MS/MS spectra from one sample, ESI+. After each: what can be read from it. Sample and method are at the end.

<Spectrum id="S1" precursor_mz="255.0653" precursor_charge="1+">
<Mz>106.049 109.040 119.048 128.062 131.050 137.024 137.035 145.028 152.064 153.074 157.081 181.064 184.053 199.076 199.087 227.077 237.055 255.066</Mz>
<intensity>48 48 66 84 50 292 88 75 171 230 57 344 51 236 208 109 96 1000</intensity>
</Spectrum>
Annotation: Composition C15H11O4+; not identified further. (p = 0.98). Retention time: 0.4 min. Energy setting: 20.
Chance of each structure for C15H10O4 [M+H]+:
- Daidzein, O=c1c(-c2ccc(O)cc2)coc2cc(O)ccc12 (7%)
- Hispidol, O=C1C(=Cc2ccc(O)cc2)Oc2cc(O)ccc21 (5%)
- something else (88%)

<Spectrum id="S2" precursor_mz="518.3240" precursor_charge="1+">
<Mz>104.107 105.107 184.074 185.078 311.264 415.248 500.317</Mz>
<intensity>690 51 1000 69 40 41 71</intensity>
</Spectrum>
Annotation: [M+H]+ of LPC 18:3, C26H48NO7P (rule-based lipid annotation). Retention time: 1.4 min. Energy setting: 20.

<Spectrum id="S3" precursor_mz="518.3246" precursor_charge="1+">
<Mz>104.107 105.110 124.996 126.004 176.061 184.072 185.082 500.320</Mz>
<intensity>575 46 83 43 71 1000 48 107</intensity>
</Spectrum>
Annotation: Fragments are those of a lysophosphatidylcholine. Mass fits LPC 18:3, C26H48NO7P, as [M+H]+. Retention time: 1.4 min. Energy setting: 20.

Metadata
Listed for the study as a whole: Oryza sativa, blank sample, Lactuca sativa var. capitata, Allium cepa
MS platform: Waters Xevo G2 Q-Tof
This injection: tissue: seed; cultivar: Kurofune edamame; organism: Glycine max
Data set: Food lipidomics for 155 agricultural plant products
